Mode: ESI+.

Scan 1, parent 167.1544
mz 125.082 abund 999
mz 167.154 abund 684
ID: No confident match or formula. Retention time: 11.6 min.

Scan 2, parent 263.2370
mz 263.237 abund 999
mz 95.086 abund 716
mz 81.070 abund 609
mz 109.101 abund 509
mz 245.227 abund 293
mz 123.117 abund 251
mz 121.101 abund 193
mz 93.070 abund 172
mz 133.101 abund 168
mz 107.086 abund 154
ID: Composition C18H31O+; not identified further. Class: Fatty Acyls. Confidence 0.99. Retention time: 11.0 min.
Peak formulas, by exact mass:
  263.237: C18H31O+ (precursor)
  245.227: C18H29+ (H2O lost)
  133.101: C10H13+
  123.117: C9H15+
  121.101: C9H13+
  109.101: C8H13+
  107.086: C8H11+
  95.086: C7H11+
  93.070: C7H9+
  81.070: C6H9+

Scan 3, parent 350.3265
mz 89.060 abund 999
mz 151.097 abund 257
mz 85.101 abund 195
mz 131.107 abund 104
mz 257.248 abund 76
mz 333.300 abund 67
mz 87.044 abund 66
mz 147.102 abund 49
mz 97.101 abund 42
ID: Likely formula C19H40O4 ([M+NH4]+, ion C19H44NO4+). Class: Organooxygen compounds. Confidence 0.97. Retention time: 11.2 min.
Structure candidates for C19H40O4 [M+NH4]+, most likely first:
  2-[2-(2-tridecoxyethoxy)ethoxy]ethanol, CCCCCCCCCCCCCOCCOCCOCCO: 0.46
  2-[2-[2-(11-methyldodecoxy)ethoxy]ethoxy]ethanol, CC(C)CCCCCCCCCCOCCOCCOCCO: 0.05
  CCCCCCCCCCCCOCCCOCCOCCO (in silico): 0.03
  other: 0.46
Peak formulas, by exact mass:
  333.300: C19H41O4+ (NH3 lost)
  257.248: C16H33O2+ (C3H11NO2 lost)
  151.097: C6H15O4+
  147.102: C7H15O3+
  131.107: C7H15O2+
  97.101: C7H13+
  87.044: C4H7O2+
  85.101: C6H13+

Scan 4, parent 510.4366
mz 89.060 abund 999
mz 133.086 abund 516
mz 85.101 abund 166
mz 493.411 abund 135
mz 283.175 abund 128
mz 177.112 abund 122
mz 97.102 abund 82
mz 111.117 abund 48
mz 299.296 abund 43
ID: Likely formula C27H56O7 ([M+NH4]+, ion C27H60NO7+). Class: Organooxygen compounds. Confidence 0.98. Retention time: 11.7 min.
Structure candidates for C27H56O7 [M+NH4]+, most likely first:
  CCCCCCCCCCCCCCCOCCOCCOCCOCCOCCOCCO: 0.50
  other: 0.50
Peak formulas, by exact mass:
  493.411: C27H57O7+ (NH3 lost)
  283.175: C12H27O7+
  111.117: C8H15+
  97.102: C7H13+
  85.101: C6H13+

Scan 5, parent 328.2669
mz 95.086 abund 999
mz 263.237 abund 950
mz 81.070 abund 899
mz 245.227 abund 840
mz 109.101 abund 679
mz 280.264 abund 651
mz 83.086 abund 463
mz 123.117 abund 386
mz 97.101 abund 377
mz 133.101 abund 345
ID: Composition C19H38NOS+; not identified further. Another ion of the same compound would help confirm this. Confidence 0.92. Retention time: 11.0 min.
Peak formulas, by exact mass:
  280.264: C18H34NO+ (CH4S lost)
  263.237: C18H31O+ (CH7NS lost)
  245.227: C18H29+ (CH9NOS lost)
  133.101: C10H13+
  123.117: C9H15+
  109.101: C8H13+
  97.101: C7H13+
  95.086: C7H11+
  83.086: C6H11+
  81.070: C6H9+

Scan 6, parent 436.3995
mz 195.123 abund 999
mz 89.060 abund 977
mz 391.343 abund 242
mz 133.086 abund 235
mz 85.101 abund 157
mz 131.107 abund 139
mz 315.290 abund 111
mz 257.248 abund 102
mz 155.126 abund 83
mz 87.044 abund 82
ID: Likely formula C24H50O5 ([M+NH4]+, ion C24H54NO5+). Class: Organooxygen compounds. Confidence 0.90. Retention time: 11.4 min.
Structure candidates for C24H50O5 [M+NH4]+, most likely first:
  2-[2-[2-(2-hexadecoxyethoxy)ethoxy]ethoxy]ethanol, CCCCCCCCCCCCCCCCOCCOCCOCCOCCO: 0.51
  other: 0.49
Peak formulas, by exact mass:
  391.343: C22H47O5+ (C2H7N lost)
  195.123: C8H19O5+
  131.107: C7H15O2+
  87.044: C4H7O2+
  85.101: C6H13+

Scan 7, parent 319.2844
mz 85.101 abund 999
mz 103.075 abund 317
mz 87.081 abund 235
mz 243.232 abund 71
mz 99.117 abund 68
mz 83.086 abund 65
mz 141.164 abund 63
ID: Composition C18H39O4+; not identified further. Class: Organooxygen compounds. Confidence 1.00. Retention time: 11.0 min.
Peak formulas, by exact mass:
  243.232: C15H31O2+ (C3H8O2 lost)
  141.164: C10H21+
  103.075: C5H11O2+
  99.117: C7H15+
  87.081: C5H11O+
  85.101: C6H13+
  83.086: C6H11+

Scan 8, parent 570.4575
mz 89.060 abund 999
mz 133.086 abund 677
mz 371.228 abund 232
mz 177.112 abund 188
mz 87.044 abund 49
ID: Likely formula C29H60O9 ([M+NH4]+, ion C29H64NO9+). Class: Organooxygen compounds. Confidence 0.96. Retention time: 11.1 min.
Structure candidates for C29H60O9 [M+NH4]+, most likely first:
  CCCCCCCCCCCC(C)OCCOCCOCCOCCOCCOCCOCCOCCO: 0.26
  CCCCCCCCCCCCCOCCOCCOCCOCCOCCOCCOCCOCCO: 0.14
  CCCCCCCCCCC(CC)OCCOCCOCCOCCOCCOCCOCCOCCO (in silico): 0.04
  CCCCCCC(CCCCCC)OCCOCCOCCOCCOCCOCCOCCOCCO (in silico): 0.03
  other: 0.53
Peak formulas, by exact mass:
  371.228: C16H35O9+
  177.112: C8H17O4+
  133.086: C6H13O3+
  89.060: C4H9O2+
  87.044: C4H7O2+

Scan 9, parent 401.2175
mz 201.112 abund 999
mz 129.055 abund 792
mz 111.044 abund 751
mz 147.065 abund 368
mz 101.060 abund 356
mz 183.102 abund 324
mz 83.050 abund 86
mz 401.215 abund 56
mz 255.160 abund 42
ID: Composition C20H33O8+; not identified further. Class: Carboxylic acids and derivatives. Confidence 1.00. Retention time: 11.5 min.
Peak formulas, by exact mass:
  401.215: C20H33O8+ (precursor)
  255.160: C14H23O4+
  201.112: C10H17O4+
  183.102: C10H15O3+
  147.065: C6H11O4+
  129.055: C6H9O3+
  111.044: C6H7O2+
  101.060: C5H9O2+
  83.050: C5H7O+

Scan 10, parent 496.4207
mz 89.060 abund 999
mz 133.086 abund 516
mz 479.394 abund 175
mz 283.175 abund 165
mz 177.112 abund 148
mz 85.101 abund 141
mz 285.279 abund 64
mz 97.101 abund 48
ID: Likely formula C26H54O7 ([M+NH4]+, ion C26H58NO7+). Class: Organooxygen compounds. Confidence 1.00. Retention time: 11.4 min.
Structure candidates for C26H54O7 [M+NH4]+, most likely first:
  3,6,9,12,15,18-Hexaoxadotriacontan-1-ol, CCCCCCCCCCCCCCOCCOCCOCCOCCOCCOCCO: 0.57
  other: 0.43
Peak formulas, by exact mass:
  479.394: C26H55O7+ (NH3 lost)
  283.175: C12H27O7+
  97.101: C7H13+
  85.101: C6H13+

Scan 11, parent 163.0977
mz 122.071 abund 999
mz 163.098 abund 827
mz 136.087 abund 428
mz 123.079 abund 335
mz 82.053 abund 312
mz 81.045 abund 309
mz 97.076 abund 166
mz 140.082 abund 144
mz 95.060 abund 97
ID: Composition C8H11N4+; not identified further. Confidence 1.00. Retention time: 11.3 min.
Peak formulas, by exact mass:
  163.098: C8H11N4+ (precursor)
  136.087: C7H10N3+ (HCN lost)
  123.079: C6H9N3+•
  122.071: C6H8N3+ (C2H3N lost)
  97.076: C5H9N2+ (C3H2N2 lost)
  95.060: C5H7N2+ (C3H4N2 lost)
  81.045: C4H5N2+ (C4H6N2 lost)

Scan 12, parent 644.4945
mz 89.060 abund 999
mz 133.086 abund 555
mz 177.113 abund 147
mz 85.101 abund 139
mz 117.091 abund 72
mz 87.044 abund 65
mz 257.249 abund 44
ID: Level 3: related to the [M+NH4]+ ion of Polidocanol, CCCCCCCCCCCCOCCOCCOCCOCCOCCOCCOCCOCCOCCO, with +C2H4O (+44.0262 Da). (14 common, 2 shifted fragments) That gives C32H66O11 ([M+NH4]+). The formula is firmer than the structure. Retention time: 10.9 min.
Peak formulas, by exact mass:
  257.249: C16H33O2+
  177.113: C8H17O4+
  133.086: C6H13O3+
  117.091: C6H13O2+
  89.060: C4H9O2+
  87.044: C4H7O2+
  85.101: C6H13+

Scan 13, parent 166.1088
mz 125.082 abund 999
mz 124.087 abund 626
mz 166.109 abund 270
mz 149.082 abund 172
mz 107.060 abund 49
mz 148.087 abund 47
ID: Composition C7H12N5+; not identified further. Confidence 1.00. Retention time: 11.7 min.
Peak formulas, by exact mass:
  166.109: C7H12N5+ (precursor)
  149.082: C7H9N4+ (NH3 lost)
  125.082: C5H9N4+ (C2H3N lost)
  124.087: C6H10N3+ (CH2N2 lost)
  107.060: C6H7N2+ (CH5N3 lost)

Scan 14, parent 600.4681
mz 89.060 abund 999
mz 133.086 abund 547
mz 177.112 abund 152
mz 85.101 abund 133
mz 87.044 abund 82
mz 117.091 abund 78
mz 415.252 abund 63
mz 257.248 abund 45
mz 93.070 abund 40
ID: Likely formula C30H62O10 ([M+NH4]+, ion C30H66NO10+). Class: Organooxygen compounds. Confidence 0.95. Retention time: 11.0 min.
Structure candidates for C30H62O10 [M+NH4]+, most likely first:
  CCCCCCCCCCOCC(C)OCC(C)OCCOCCOCCOCCOCCOCCOCCO: 0.51
  Polidocanol, CCCCCCCCCCCCOCCOCCOCCOCCOCCOCCOCCOCCOCCO: 0.03
  other: 0.46
Peak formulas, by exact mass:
  257.248: C16H33O2+
  177.112: C8H17O4+
  133.086: C6H13O3+
  117.091: C6H13O2+
  93.070: C7H9+
  89.060: C4H9O2+
  87.044: C4H7O2+
  85.101: C6H13+

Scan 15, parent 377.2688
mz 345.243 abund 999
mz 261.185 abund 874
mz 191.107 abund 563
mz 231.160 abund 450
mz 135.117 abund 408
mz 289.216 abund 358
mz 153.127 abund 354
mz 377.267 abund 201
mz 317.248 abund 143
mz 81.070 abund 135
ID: Composition C23H37O4+; not identified further. Confidence 0.99. Retention time: 11.4 min.
Peak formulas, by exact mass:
  377.267: C23H37O4+ (precursor)
  345.243: C22H33O3+ (CH4O lost)
  317.248: C21H33O2+ (C2H4O2 lost)
  289.216: C19H29O2+ (C4H8O2 lost)
  261.185: C17H25O2+
  231.160: C12H23O4+
  191.107: C12H15O2+
  153.127: C10H17O+
  135.117: C10H15+
  81.070: C6H9+

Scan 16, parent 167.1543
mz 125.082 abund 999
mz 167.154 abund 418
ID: No confident match or formula. Retention time: 11.8 min.

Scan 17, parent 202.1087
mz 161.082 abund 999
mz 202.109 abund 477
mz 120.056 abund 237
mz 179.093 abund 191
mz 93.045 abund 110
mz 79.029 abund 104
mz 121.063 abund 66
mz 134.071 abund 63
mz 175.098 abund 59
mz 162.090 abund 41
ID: Composition C10H12N5+; not identified further. Confidence 0.99. Retention time: 11.5 min.
Peak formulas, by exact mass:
  202.109: C10H12N5+ (precursor)
  175.098: C9H11N4+ (HCN lost)
  161.082: C8H9N4+ (C2H3N lost)
  134.071: C7H8N3+ (C3H4N2 lost)
  120.056: C6H6N3+ (C4H6N2 lost)
  93.045: C5H5N2+
  79.029: C4H3N2+

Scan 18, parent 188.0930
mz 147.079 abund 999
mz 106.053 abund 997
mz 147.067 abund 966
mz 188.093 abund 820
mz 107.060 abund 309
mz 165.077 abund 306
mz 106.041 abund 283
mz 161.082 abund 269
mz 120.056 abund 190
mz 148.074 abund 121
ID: Composition C9H10N5+; not identified further. Confidence 0.98. Retention time: 11.8 min.
Peak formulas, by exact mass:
  188.093: C9H10N5+ (precursor)
  161.082: C8H9N4+ (HCN lost)
  148.074: C7H8N4+•
  147.079: C8H9N3+•
  147.067: C7H7N4+ (C2H3N lost)
  120.056: C6H6N3+ (C3H4N2 lost)
  107.060: C6H7N2+ (C3H3N3 lost)
  106.053: C6H6N2+•
  106.041: C5H4N3+ (C4H6N2 lost)

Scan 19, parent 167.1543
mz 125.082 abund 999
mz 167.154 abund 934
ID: Unknown. Retention time: 11.5 min.

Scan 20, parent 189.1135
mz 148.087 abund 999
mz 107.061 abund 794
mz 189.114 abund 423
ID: Composition C10H13N4+; not identified further. Confidence 0.99. Retention time: 11.8 min.
Peak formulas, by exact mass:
  189.114: C10H13N4+ (precursor)
  148.087: C8H10N3+ (C2H3N lost)
  107.061: C6H7N2+ (C4H6N2 lost)

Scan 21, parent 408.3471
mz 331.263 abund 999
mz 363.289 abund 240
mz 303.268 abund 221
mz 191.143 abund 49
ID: Tentative composition C25H46NO3+. Confidence 0.89. Retention time: 11.4 min.
Peak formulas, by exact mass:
  363.289: C23H39O3+ (C2H7N lost)
  331.263: C22H35O2+ (C3H11NO lost)
  303.268: C21H35O+
  191.143: C13H19O+

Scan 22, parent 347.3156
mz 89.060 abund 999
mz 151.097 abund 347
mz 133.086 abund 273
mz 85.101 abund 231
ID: Composition C20H43O4+; not identified further. Class: Organooxygen compounds. Confidence 1.00. Retention time: 11.5 min.
Peak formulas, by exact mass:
  151.097: C6H15O4+
  85.101: C6H13+

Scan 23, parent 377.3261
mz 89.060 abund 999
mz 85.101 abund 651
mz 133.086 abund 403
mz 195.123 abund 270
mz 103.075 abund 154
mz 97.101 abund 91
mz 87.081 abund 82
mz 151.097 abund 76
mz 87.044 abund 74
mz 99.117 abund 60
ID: Composition C21H45O5+; not identified further. Class: Organooxygen compounds. Confidence 1.00. Retention time: 11.1 min.
Peak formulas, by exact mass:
  195.123: C8H19O5+
  151.097: C6H15O4+
  103.075: C5H11O2+
  99.117: C7H15+
  97.101: C7H13+
  87.081: C5H11O+
  87.044: C4H7O2+
  85.101: C6H13+

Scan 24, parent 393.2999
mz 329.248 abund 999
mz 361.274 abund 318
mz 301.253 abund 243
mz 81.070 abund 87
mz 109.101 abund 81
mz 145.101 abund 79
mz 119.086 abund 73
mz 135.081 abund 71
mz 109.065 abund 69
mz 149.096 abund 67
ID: Composition C24H41O4+; not identified further. Confidence 0.99. Retention time: 11.2 min.
Peak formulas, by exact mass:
  361.274: C23H37O3+ (CH4O lost)
  329.248: C22H33O2+ (C2H8O2 lost)
  301.253: C21H33O+ (C3H8O3 lost)
  149.096: C10H13O+
  145.101: C11H13+
  135.081: C9H11O+
  119.086: C9H11+
  109.101: C8H13+
  109.065: C7H9O+
  81.070: C6H9+

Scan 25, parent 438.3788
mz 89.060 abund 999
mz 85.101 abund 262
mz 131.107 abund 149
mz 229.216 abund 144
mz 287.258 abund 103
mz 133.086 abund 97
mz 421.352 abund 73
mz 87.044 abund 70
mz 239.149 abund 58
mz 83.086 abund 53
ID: Likely formula C23H48O6 ([M+NH4]+, ion C23H52NO6+). Class: Organooxygen compounds. Confidence 0.99. Retention time: 11.1 min.
Peak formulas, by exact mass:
  421.352: C23H49O6+ (NH3 lost)
  239.149: C10H23O6+
  229.216: C14H29O2+
  131.107: C7H15O2+
  87.044: C4H7O2+
  85.101: C6H13+
  83.086: C6H11+

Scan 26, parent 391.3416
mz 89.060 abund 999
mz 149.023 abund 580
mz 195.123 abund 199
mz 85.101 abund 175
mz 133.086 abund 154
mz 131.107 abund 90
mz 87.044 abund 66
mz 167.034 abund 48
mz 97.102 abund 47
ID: Composition C22H47O5+; not identified further. Class: Organooxygen compounds. Confidence 1.00. Retention time: 11.4 min.
Peak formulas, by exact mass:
  195.123: C8H19O5+
  131.107: C7H15O2+
  97.102: C7H13+
  87.044: C4H7O2+
  85.101: C6H13+

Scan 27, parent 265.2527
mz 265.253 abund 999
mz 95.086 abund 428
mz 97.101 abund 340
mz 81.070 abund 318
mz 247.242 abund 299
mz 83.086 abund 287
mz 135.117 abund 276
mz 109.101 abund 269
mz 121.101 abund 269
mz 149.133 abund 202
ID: Composition C18H33O+; not identified further. Class: Fatty Acyls. Confidence 1.00. Retention time: 11.3 min.
Peak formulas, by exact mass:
  265.253: C18H33O+ (precursor)
  247.242: C18H31+ (H2O lost)
  149.133: C11H17+
  135.117: C10H15+
  121.101: C9H13+
  109.101: C8H13+
  97.101: C7H13+
  95.086: C7H11+
  83.086: C6H11+
  81.070: C6H9+

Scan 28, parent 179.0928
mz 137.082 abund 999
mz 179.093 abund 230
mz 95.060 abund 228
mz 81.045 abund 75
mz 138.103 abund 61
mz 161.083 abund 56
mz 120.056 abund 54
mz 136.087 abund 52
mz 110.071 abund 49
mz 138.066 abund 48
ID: Composition C8H11N4O+; not identified further. Confidence 0.96. Retention time: 11.7 min.
Peak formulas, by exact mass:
  179.093: C8H11N4O+ (precursor)
  161.083: C8H9N4+ (H2O lost)
  138.066: C6H8N3O+ (C2H3N lost)
  137.082: C6H9N4+ (C2H2O lost)
  136.087: C7H10N3+ (HNCO lost)
  120.056: C6H6N3+ (C2H5NO lost)
  110.071: C5H8N3+ (C3H3NO lost)
  95.060: C5H7N2+ (C3H4N2O lost)
  81.045: C4H5N2+ (C4H6N2O lost)

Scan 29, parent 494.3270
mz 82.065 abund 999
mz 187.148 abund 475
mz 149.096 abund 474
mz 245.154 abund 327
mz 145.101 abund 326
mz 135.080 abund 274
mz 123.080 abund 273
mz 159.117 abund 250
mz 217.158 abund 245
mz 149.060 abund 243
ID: Tentative composition C31H44NO4+. Confidence 0.65. Retention time: 11.2 min.
Peak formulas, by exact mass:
  245.154: C16H21O2+
  187.148: C14H19+
  159.117: C12H15+
  149.096: C10H13O+
  149.060: C9H9O2+
  145.101: C11H13+
  135.080: C9H11O+
  123.080: C8H11O+
  82.065: C5H8N+

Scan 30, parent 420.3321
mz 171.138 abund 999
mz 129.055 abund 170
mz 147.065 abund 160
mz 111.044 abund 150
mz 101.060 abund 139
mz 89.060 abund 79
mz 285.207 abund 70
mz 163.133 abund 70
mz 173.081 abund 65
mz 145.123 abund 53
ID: Likely formula C22H42O6 ([M+NH4]+, ion C22H46NO6+). Confidence 0.92. Retention time: 11.2 min.
Peak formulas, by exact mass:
  173.081: C8H13O4+
  171.138: C10H19O2+
  163.133: C8H19O3+
  147.065: C6H11O4+
  145.123: C8H17O2+
  129.055: C6H9O3+
  111.044: C6H7O2+
  101.060: C5H9O2+

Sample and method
Source given for the study: environmental samples
Instrument: Q Exactive
Study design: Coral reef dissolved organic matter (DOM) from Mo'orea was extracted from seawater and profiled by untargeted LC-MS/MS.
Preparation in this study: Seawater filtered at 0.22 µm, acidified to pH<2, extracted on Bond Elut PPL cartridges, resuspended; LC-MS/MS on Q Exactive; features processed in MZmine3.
Setting: coral reef, Mo'orea
Method: Q Exactive LC-MS/MS, PPL extract
Material: seawater DOM (PPL extract)
Study: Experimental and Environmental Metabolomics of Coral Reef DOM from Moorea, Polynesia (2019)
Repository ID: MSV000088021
